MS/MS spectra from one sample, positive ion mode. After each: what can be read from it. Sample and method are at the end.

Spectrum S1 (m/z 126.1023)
56.0502:3[C3H6N+ (C3H6N2 lost)] 58.0659:3[C3H8N+ (C3H4N2 lost)] 68.0502:5[C4H6N+ (C2H6N2 lost)] 71.0610:2[C3H7N2+ (C3H5N lost)] 82.0657:2[C5H8N+ (CH4N2 lost)] 85.0766:14[C4H9N2+ (C2H3N lost)] 98.0717:3[C4H8N3+ (C2H4 lost)] 98.0969:2 109.0763:4[C6H9N2+ (NH3 lost)] 126.1027:100[C6H12N3+ (precursor)]
What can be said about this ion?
Ion formula C6H12N3+; adduct and structure open. May be an in-source fragment. (p = 1.00). It comes off at 0.5 min. CE 35.

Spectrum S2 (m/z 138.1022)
56.0502:3[C3H6N+ (C4H6N2 lost)] 58.0659:2[C3H8N+ (C4H4N2 lost)] 83.0609:8[C4H7N2+ (C3H5N lost)] 97.0764:7[C5H9N2+ (C2H3N lost)] 110.0716:4[C5H8N3+ (C2H4 lost)] 111.0919:8[C6H11N2+ (HCN lost)] 121.0762:6[C7H9N2+ (NH3 lost)] 122.0714:5[C6H8N3+ (CH4 lost)] 122.0967:2 138.1026:100[C7H12N3+ (precursor)]
Annotation?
Ion formula C7H12N3+; adduct and structure open. (p = 0.99). It comes off at 0.5 min. CE 35.

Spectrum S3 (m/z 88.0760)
56.0502:4[C3H6N+ (CH4O lost)] 60.0451:2[C2H6NO+ (C2H4 lost)] 63.0633:1 63.9170:1 70.0658:15[C4H8N+ (H2O lost)] 71.0157:1 88.0762:100[C4H10NO+ (precursor)]
What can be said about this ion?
Ion C4H10NO+, likely [M+H]+ of C4H9NO; structure open. (p = 0.94). It comes off at 0.5 min. CE 35.
Candidates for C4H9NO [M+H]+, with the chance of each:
0.18 2-(1-Aziridinyl)ethanol, OCCN1CC1
0.03 butanal oxime, CCCC=NO
0.03 N-propylformamide, CCCNC=O
0.76 something else

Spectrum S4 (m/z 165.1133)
83.0608:5[C4H7N2+ (C4H6N2 lost)] 95.0608:6[C5H7N2+ (C3H6N2 lost)] 97.0764:6[C5H9N2+ (C3H4N2 lost)] 109.0763:5[C6H9N2+ (C2H4N2 lost)] 111.0793:20 124.0871:11[C6H10N3+ (C2H3N lost)] 125.0949:16 138.1025:40[C7H12N3+ (HCN lost)] 148.0871:7[C8H10N3+ (NH3 lost)] 165.1135:100[C8H13N4+ (precursor)]
Annotation?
Ion formula C8H13N4+; adduct and structure open. (p = 1.00). It comes off at 0.5 min. CE 35.

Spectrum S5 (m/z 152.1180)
83.0608:6[C4H7N2+ (C4H7N lost)] 97.0639:3 97.0765:5[C5H9N2+ (C3H5N lost)] 109.0765:5[C6H9N2+ (C2H5N lost)] 110.0715:7[C5H8N3+ (C3H6 lost)] 111.0795:4 124.0871:18[C6H10N3+ (C2H4 lost)] 125.1074:5[C7H13N2+ (HCN lost)] 134.0715:4 152.1182:100[C8H14N3+ (precursor)]
Annotation?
Ion formula C8H14N3+; adduct and structure open. (p = 0.94). It comes off at 0.5 min. CE 35.

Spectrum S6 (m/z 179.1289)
109.0762:7[C6H9N2+ (C3H6N2 lost)] 110.0716:7[C5H8N3+ (C4H7N lost)] 111.0920:7[C6H11N2+ (C3H4N2 lost)] 125.0949:17 136.0869:8[C7H10N3+ (C2H5N lost)] 138.1027:13[C7H12N3+ (C2H3N lost)] 139.1104:8 152.1182:35[C8H14N3+ (HCN lost)] 162.1025:7[C9H12N3+ (NH3 lost)] 179.1291:100[C9H15N4+ (precursor)]
Identity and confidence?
Ion formula C9H15N4+; adduct and structure open. (p = 0.93). It comes off at 0.6 min. CE 35.

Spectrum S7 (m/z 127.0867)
56.0502:24[C3H6N+ (C3H5NO lost)] 58.0659:52[C3H8N+ (C3H3NO lost)] 68.0502:25[C4H6N+ (C2H5NO lost)] 82.0657:26[C5H8N+ (CH3NO lost)] 83.0609:25[C4H7N2+ (C2H4O lost)] 85.0766:70[C4H9N2+ (C2H2O lost)] 100.0761:24[C5H10NO+ (HCN lost)] 109.0763:52[C6H9N2+ (H2O lost)] 110.0716:48 127.0868:100[C6H11N2O+ (precursor)]
Annotation?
Ion formula C6H11N2O+; adduct and structure open. (p = 0.99). It comes off at 0.6 min. CE 35.

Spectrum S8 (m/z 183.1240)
97.0764:26[C5H9N2+ (C3H6N2O lost)] 111.0920:22[C6H11N2+ (C2H4N2O lost)] 112.0872:26[C5H10N3+ (C3H5NO lost)] 123.0919:22[C7H11N2+ (CH4N2O lost)] 124.0871:65[C6H10N3+ (C2H5NO lost)] 138.1025:32[C7H12N3+ (CH3NO lost)] 139.0866:25[C7H11N2O+ (CH4N2 lost)] 139.1230:43 166.0976:32[C8H12N3O+ (NH3 lost)] 183.1241:100[C8H15N4O+ (precursor)]
Annotation?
Ion C8H15N4O+, likely [M+H]+ of C8H14N4O; structure open. (p = 0.85). It comes off at 0.6 min. CE 35.
Candidates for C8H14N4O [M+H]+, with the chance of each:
0.10 CC(=O)NN(C)CCc1cnc[nH]1 (in silico)
0.90 something else

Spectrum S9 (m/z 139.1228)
56.0502:2[C3H6N+ (C5H9N lost)] 70.0658:3[C4H8N+ (C4H7N lost)] 83.0609:3[C4H7N2+ (C4H8 lost)] 97.0764:4[C5H9N2+ (C3H6 lost)] 98.0716:3 98.0968:5[C6H12N+ (C2H3N lost)] 111.0920:7[C6H11N2+ (C2H4 lost)] 121.0762:2 122.0714:6 139.1229:100[C8H15N2+ (precursor)]
What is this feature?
Ion formula C8H15N2+; adduct and structure open. May be an in-source fragment. (p = 0.95) Possibly an in-source product of S8. It comes off at 0.6 min. CE 35.

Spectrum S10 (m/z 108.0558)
67.0298:1[C3H3N2+ (C2H3N lost)] 67.9246:1 81.0453:3[C4H5N2+ (HCN lost)] 82.0658:1 93.0577:1 100.9291:1 108.0559:100[C5H6N3+ (precursor)]
Annotation?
Ion formula C5H6N3+; adduct and structure open. May be an in-source fragment. (p = 0.97). It comes off at 0.6 min. CE 35.

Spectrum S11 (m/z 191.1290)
109.0762:4[C6H9N2+ (C4H6N2 lost)] 110.0715:5[C5H8N3+ (C5H7N lost)] 123.0919:4[C7H11N2+ (C3H4N2 lost)] 124.0871:4[C6H10N3+ (C4H5N lost)] 136.0871:6[C7H10N3+ (C3H5N lost)] 137.0950:4[C7H11N3+•] 150.1025:6[C8H12N3+ (C2H3N lost)] 163.0978:6[C8H11N4+ (C2H4 lost)] 164.1182:16[C9H14N3+ (HCN lost)] 191.1290:100[C10H15N4+ (precursor)]
Best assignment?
Best ion formula, uncertain: C10H15N4+. (p = 0.78). It comes off at 0.6 min. CE 35.

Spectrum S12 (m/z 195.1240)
72.0814:21[C4H10N+] 124.0871:17[C6H10N3+ (C3H5NO lost)] 135.0442:15 136.0871:24[C7H10N3+ (C2H5NO lost)] 137.0711:14[C7H9N2O+ (C2H6N2 lost)] 150.1026:25[C8H12N3+ (CH3NO lost)] 163.0389:17 168.1132:17[C8H14N3O+ (HCN lost)] 177.1135:16 195.1239:100[C9H15N4O+ (precursor)]
Best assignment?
Best ion formula, uncertain: C9H15N4O+. (p = 0.77). It comes off at 0.6 min. CE 35.

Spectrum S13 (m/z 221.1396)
110.0715:15[C5H8N3+] 112.0872:22[C5H10N3+] 124.0870:30[C6H10N3+ (C5H7NO lost)] 136.0868:16[C7H10N3+ (C4H7NO lost)] 138.1027:15[C7H12N3+ (C4H5NO lost)] 150.1024:15[C8H12N3+ (C3H5NO lost)] 163.0978:21[C8H11N4+ (C3H6O lost)] 177.1136:16 194.1290:17[C10H16N3O+ (HCN lost)] 221.1396:100[C11H17N4O+ (precursor)]
Best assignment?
Ion formula C11H17N4O+; adduct and structure open. Another ion of the same compound would help confirm this. (p = 0.94). It comes off at 0.6 min. CE 35.

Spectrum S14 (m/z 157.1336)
70.0658:18[C4H8N+ (C4H9NO lost)] 72.0814:12[C4H10N+ (C4H7NO lost)] 96.0812:16[C6H10N+ (C2H7NO lost)] 111.0920:9[C6H11N2+ (C2H6O lost)] 113.0711:10[C5H9N2O+ (C3H8 lost)] 113.1076:100[C6H13N2+ (C2H4O lost)] 114.0916:47[C6H12NO+ (C2H5N lost)] 130.0865:11 139.0866:14 157.1336:19[C8H17N2O+ (precursor)]
What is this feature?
Ion formula C8H17N2O+; adduct and structure open. (p = 0.98). It comes off at 0.6 min. CE 35.

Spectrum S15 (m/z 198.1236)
97.0765:21[C5H9N2+] 100.0761:16[C5H10NO+ (C4H6N2O lost)] 111.0920:16[C6H11N2+ (C3H5NO2 lost)] 112.0872:18[C5H10N3+ (C4H6O2 lost)] 125.0712:16[C6H9N2O+ (C3H7NO lost)] 138.1028:43[C7H12N3+ (C2H4O2 lost)] 139.0867:23[C7H11N2O+ (C2H5NO lost)] 153.1021:22[C8H13N2O+ (CH3NO lost)] 180.1127:41[C9H14N3O+ (H2O lost)] 198.1238:100[C9H16N3O2+ (precursor)]
What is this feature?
Ion formula C9H16N3O2+; adduct and structure open. (p = 0.91). It comes off at 0.6 min. CE 35.

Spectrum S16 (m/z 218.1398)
109.0764:12[C6H9N2+] 124.0872:13[C6H10N3+ (C5H6N2 lost)] 136.0871:14[C7H10N3+ (C4H6N2 lost)] 150.1028:11[C8H12N3+ (C3H4N2 lost)] 164.1057:13[C8H12N4+•] 175.0981:14[C9H11N4+ (C2H5N lost)] 178.1214:12[C9H14N4+•] 191.1292:31[C10H15N4+ (HCN lost)] 201.1133:18[C11H13N4+ (NH3 lost)] 218.1395:100[C11H16N5+ (precursor)]
What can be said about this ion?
Ion formula C11H16N5+; adduct and structure open. Another ion of the same compound would help confirm this. (p = 0.94). It comes off at 0.6 min. CE 35.

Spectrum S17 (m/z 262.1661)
56.0502:20[C3H6N+] 109.0763:20[C6H9N2+] 111.0919:18[C6H11N2+] 112.0871:17[C5H10N3+] 124.0873:21[C6H10N3+] 136.0867:22[C7H10N3+] 138.1024:17[C7H12N3+] 150.1026:18[C8H12N3+] 176.1184:18[C10H14N3+ (C3H6N2O lost)] 262.1659:100[C13H20N5O+ (precursor)]
Which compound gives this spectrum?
Precursor ion composition C13H20N5O+; no structure assigned. It comes off at 0.6 min. CE 35.

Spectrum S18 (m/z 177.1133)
83.0609:4[C4H7N2+ (C5H6N2 lost)] 95.0607:4[C5H7N2+ (C4H6N2 lost)] 109.0762:6[C6H9N2+ (C3H4N2 lost)] 122.0715:5[C6H8N3+ (C3H5N lost)] 123.0791:4[C6H9N3+•] 136.0870:11[C7H10N3+ (C2H3N lost)] 149.0822:6[C7H9N4+ (C2H4 lost)] 150.1025:21[C8H12N3+ (HCN lost)] 160.0868:5[C9H10N3+ (NH3 lost)] 177.1134:100[C9H13N4+ (precursor)]
Best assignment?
Ion formula C9H13N4+; adduct and structure open. (p = 0.96) Possibly an in-source product of S13. It comes off at 0.6 min. CE 35.

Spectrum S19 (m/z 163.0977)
55.0550:11[C4H7+] 57.0707:25[C4H9+] 89.0602:20 95.0608:7[C5H7N2+ (C3H4N2 lost)] 107.0705:8 113.9639:8 122.0714:12[C6H8N3+ (C2H3N lost)] 135.0917:8 136.0870:20[C7H10N3+ (HCN lost)] 163.0978:100[C8H11N4+ (precursor)]
What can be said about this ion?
Ion formula C8H11N4+; adduct and structure open. Another ion of the same compound would help confirm this. (p = 0.97). It comes off at 0.7 min. CE 35.

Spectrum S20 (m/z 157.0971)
56.0503:14[C3H6N+] 70.0658:24[C4H8N+ (C3H5NO2 lost)] 96.0812:19[C6H10N+ (CH3NO2 lost)] 97.0765:14[C5H9N2+ (C2H4O2 lost)] 113.1076:100[C6H13N2+ (CO2 lost)] 114.0664:16 114.0916:52[C6H12NO+ (HNCO lost)] 115.0868:16[C5H11N2O+ (C2H2O lost)] 139.0867:13[C7H11N2O+ (H2O lost)] 157.0972:35[C7H13N2O2+ (precursor)]
What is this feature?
Ion formula C7H13N2O2+; adduct and structure open. (p = 1.00). It comes off at 0.7 min. CE 35.

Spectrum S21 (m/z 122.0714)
81.0454:5[C4H5N2+ (C2H3N lost)] 95.0607:11[C5H7N2+ (HCN lost)] 96.0445:2 122.0714:100[C6H8N3+ (precursor)]
Best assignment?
Ion formula C6H8N3+; adduct and structure open. (p = 0.99). It comes off at 0.7 min. CE 35.

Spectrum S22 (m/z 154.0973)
83.0610:15[C4H7N2+ (C3H5NO lost)] 95.0609:10[C5H7N2+ (C2H5NO lost)] 109.0765:19[C6H9N2+ (CH3NO lost)] 110.0714:9[C5H8N3+ (C2H4O lost)] 111.0920:13[C6H11N2+ (HNCO lost)] 112.0873:23[C5H10N3+ (C2H2O lost)] 113.0712:11[C5H9N2O+ (C2H3N lost)] 136.0869:25[C7H10N3+ (H2O lost)] 137.0709:9[C7H9N2O+ (NH3 lost)] 154.0975:100[C7H12N3O+ (precursor)]
What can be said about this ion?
Ion formula C7H12N3O+; adduct and structure open. (p = 1.00). It comes off at 0.7 min. CE 35.

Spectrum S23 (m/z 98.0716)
54.0346:3[C3H4N+ (CH4N2 lost)] 54.9079:2 56.0502:19[C3H6N+ (CH2N2 lost)] 57.0455:10[C2H5N2+ (C2H3N lost)] 67.0537:1 70.0658:4 71.0611:10[C3H7N2+ (HCN lost)] 74.9690:2 81.0452:14[C4H5N2+ (NH3 lost)] 98.0717:100[C4H8N3+ (precursor)]
Identity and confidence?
Ion formula C4H8N3+; adduct and structure open. (p = 1.00). It comes off at 0.7 min. CE 35.

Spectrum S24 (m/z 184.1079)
97.0764:14[C5H9N2+ (C3H5NO2 lost)] 110.0716:12[C5H8N3+ (C3H6O2 lost)] 124.0872:14[C6H10N3+ (C2H4O2 lost)] 124.1124:14 125.0712:15[C6H9N2O+ (C2H5NO lost)] 140.0819:14[C6H10N3O+ (C2H4O lost)] 142.0977:14[C6H12N3O+ (C2H2O lost)] 166.0974:21[C8H12N3O+ (H2O lost)] 167.0816:20[C8H11N2O2+ (NH3 lost)] 184.1079:100[C8H14N3O2+ (precursor)]
Which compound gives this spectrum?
Ion formula C8H14N3O2+; adduct and structure open. (p = 0.97). It comes off at 0.8 min. CE 35.
Candidates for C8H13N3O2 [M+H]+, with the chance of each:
0.19 2-[2-(1H-imidazol-5-yl)ethylamino]propanoic acid, CC(NCCc1cnc[nH]1)C(=O)O
0.81 something else

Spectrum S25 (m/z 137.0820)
64.9993:10 69.0455:11[C3H5N2+ (C3H4N2 lost)] 83.0609:8[C4H7N2+ (C2H2N2 lost)] 95.0609:8[C5H7N2+ (CH2N2 lost)] 96.0561:8[C4H6N3+ (C2H3N lost)] 97.0638:19 109.0763:13 110.0714:41[C5H8N3+ (HCN lost)] 120.0557:13[C6H6N3+ (NH3 lost)] 137.0821:100[C6H9N4+ (precursor)]
Best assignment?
Ion formula C6H9N4+; adduct and structure open. (p = 1.00). It comes off at 0.8 min. CE 35.

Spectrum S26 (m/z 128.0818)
56.0502:15[C3H6N+ (C2H4N2O lost)] 58.0659:14[C3H8N+ (C2H2N2O lost)] 62.9825:25 82.0657:56 83.0609:21[C4H7N2+ (CH3NO lost)] 85.0765:70[C4H9N2+ (HNCO lost)] 86.0606:12[C4H8NO+ (CH2N2 lost)] 110.0716:34[C5H8N3+ (H2O lost)] 111.0555:46[C5H7N2O+ (NH3 lost)] 128.0819:100[C5H10N3O+ (precursor)]
Best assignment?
Ion formula C5H10N3O+; adduct and structure open. (p = 1.00). It comes off at 0.9 min. CE 35.

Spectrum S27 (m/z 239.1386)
56.0503:11[C3H6N+] 148.1121:9[C10H14N+ (C2H5NO3 lost)] 164.1072:7[C10H14NO+ (C2H5NO2 lost)] 165.1387:15[C10H17N2+ (C2H2O3 lost)] 166.1227:10[C10H16NO+ (C2H3NO2 lost)] 176.1066:14[C11H14NO+ (CH5NO2 lost)] 193.1336:100[C11H17N2O+ (CH2O2 lost)] 212.1282:19[C11H18NO3+ (HCN lost)] 221.1283:23[C12H17N2O2+ (H2O lost)] 239.1389:64[C12H19N2O3+ (precursor)]
Best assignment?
Ion formula C12H19N2O3+; adduct and structure open. Likely class: Carboxylic acids and derivatives. (p = 0.98). It comes off at 1.0 min. CE 35.

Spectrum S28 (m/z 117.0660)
58.0659:100[C3H8N+ (CHNO2 lost)] 59.0737:94 70.0657:32 72.0451:11[C3H6NO+ (CH3NO lost)] 72.0814:20 75.0560:14[C2H7N2O+ (C2H2O lost)] 86.0969:23 99.0557:16[C4H7N2O+ (H2O lost)] 100.0759:11 117.0660:71[C4H9N2O2+ (precursor)]
Identity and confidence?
Ion C4H9N2O2+, likely [M+H]+ of C4H8N2O2; structure open. (p = 0.93). It comes off at 1.0 min. CE 35.

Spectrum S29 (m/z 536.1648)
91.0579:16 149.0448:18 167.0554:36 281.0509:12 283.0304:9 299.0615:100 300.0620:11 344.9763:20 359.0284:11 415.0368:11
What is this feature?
No confident match or formula. It comes off at 1.0 min. CE 35.

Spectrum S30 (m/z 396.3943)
56.0487:5[C3H6N+] 59.0611:100[C2H7N2+] 76.9190:7 164.0819:5 201.9460:6 203.8743:18 304.8621:7 304.8802:13 348.3690:5 350.6696:5
Best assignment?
Ion formula C24H50N3O+; adduct and structure open. Another ion of the same compound would help confirm this. (p = 0.94). It comes off at 1.1 min. CE 35.

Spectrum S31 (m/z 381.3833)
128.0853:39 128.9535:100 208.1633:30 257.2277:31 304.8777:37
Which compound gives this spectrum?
Not annotated. It comes off at 1.2 min. CE 35.

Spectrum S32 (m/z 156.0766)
56.0502:21[C3H6N+] 83.0609:16[C4H7N2+ (C2H3NO2 lost)] 86.0605:23[C4H8NO+ (C2H2N2O lost)] 99.0557:17[C4H7N2O+ (C2H3NO lost)] 110.0716:51[C5H8N3+ (CH2O2 lost)] 112.0872:33[C5H10N3+ (CO2 lost)] 113.1076:50 114.0550:22[C5H8NO2+ (CH2N2 lost)] 138.0662:39[C6H8N3O+ (H2O lost)] 156.0768:100[C6H10N3O2+ (precursor)]
Annotation?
Ion formula C6H10N3O2+; adduct and structure open. (p = 1.00). It comes off at 1.3 min. CE 35.
Candidates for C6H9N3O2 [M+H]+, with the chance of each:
0.13 histidine, NC(Cc1c[nH]cn1)C(=O)O
0.87 something else

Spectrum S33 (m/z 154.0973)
56.0502:11[C3H6N+ (C4H6N2O lost)] 83.0609:22[C4H7N2+ (C3H5NO lost)] 95.0608:17[C5H7N2+ (C2H5NO lost)] 109.0762:14[C6H9N2+ (CH3NO lost)] 111.0919:19[C6H11N2+ (HNCO lost)] 112.0872:23[C5H10N3+ (C2H2O lost)] 127.0865:18[C6H11N2O+ (HCN lost)] 136.0870:26[C7H10N3+ (H2O lost)] 137.0710:12[C7H9N2O+ (NH3 lost)] 154.0974:100[C7H12N3O+ (precursor)]
Best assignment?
Ion formula C7H12N3O+; adduct and structure open. (p = 1.00). It comes off at 1.3 min. CE 35.

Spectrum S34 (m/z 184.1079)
83.0611:24[C4H7N2+] 97.0764:34[C5H9N2+ (C3H5NO2 lost)] 124.0873:36[C6H10N3+ (C2H4O2 lost)] 125.0712:39[C6H9N2O+ (C2H5NO lost)] 139.0869:43[C7H11N2O+ (CH3NO lost)] 140.0818:31[C6H10N3O+ (C2H4O lost)] 142.0975:39[C6H12N3O+ (C2H2O lost)] 166.0976:40[C8H12N3O+ (H2O lost)] 167.0816:31[C8H11N2O2+ (NH3 lost)] 184.1080:100[C8H14N3O2+ (precursor)]
Annotation?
Ion formula C8H14N3O2+; adduct and structure open. (p = 0.97). It comes off at 1.3 min. CE 35.

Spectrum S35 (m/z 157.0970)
58.0659:24[C3H8N+ (C4H5NO2 lost)] 70.0658:37[C4H8N+ (C3H5NO2 lost)] 96.0811:22[C6H10N+ (CH3NO2 lost)] 112.0761:23[C6H10NO+ (CH3NO lost)] 113.1076:100[C6H13N2+ (CO2 lost)] 114.0665:36 114.0916:50[C6H12NO+ (HNCO lost)] 115.0868:21[C5H11N2O+ (C2H2O lost)] 130.0864:30[C6H12NO2+ (HCN lost)] 157.0973:58[C7H13N2O2+ (precursor)]
Identity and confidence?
Ion formula C7H13N2O2+; adduct and structure open. (p = 1.00). It comes off at 1.4 min. CE 35.

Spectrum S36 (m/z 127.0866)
56.0504:18[C3H6N+ (C3H5NO lost)] 58.0659:49[C3H8N+ (C3H3NO lost)] 68.0503:36[C4H6N+ (C2H5NO lost)] 82.0657:40[C5H8N+ (CH3NO lost)] 85.0766:79[C4H9N2+ (C2H2O lost)] 86.0606:21[C4H8NO+ (C2H3N lost)] 100.0761:18[C5H10NO+ (HCN lost)] 109.0765:29[C6H9N2+ (H2O lost)] 110.0717:25 127.0867:100[C6H11N2O+ (precursor)]
Which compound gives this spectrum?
Ion formula C6H11N2O+; adduct and structure open. (p = 1.00) Co-elutes with S33, which gives this ion as a fragment: possibly formed in the source. It comes off at 1.4 min. CE 35.

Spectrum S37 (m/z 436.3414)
67.9011:9 71.0862:15[C5H11+] 98.0719:12 100.0762:28 101.0767:7 128.9537:8 149.0233:100[C8H5O3+] 167.0338:9[C8H7O4+] 304.8731:33 343.1670:8
What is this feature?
Ion formula C26H46NO4+; adduct and structure open. Likely class: Benzene and substituted derivatives. (p = 0.90). It comes off at 1.4 min. CE 35.

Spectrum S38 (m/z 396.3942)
59.0611:100[C2H7N2+] 60.0564:6 80.1155:8 86.9731:6 159.0656:6 228.2567:7 285.2284:6 289.0649:7 304.8653:9 326.8792:7
Annotation?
Ion formula C24H50N3O+; adduct and structure open. Another ion of the same compound would help confirm this. (p = 0.94). It comes off at 1.4 min. CE 35.

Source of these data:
Organism or sample type: Bacteroides thetaiotaomicron
Acquired on: Thermo Q-Exactive HF
Study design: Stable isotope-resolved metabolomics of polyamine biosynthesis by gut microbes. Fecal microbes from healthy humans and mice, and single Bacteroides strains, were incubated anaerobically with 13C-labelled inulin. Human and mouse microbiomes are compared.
Sample: time: 24 h; strain: ATCC 29148; method: HILIC-HRMS; material: microbial cells; treatment: 13C-labelled inulin tracer
Study: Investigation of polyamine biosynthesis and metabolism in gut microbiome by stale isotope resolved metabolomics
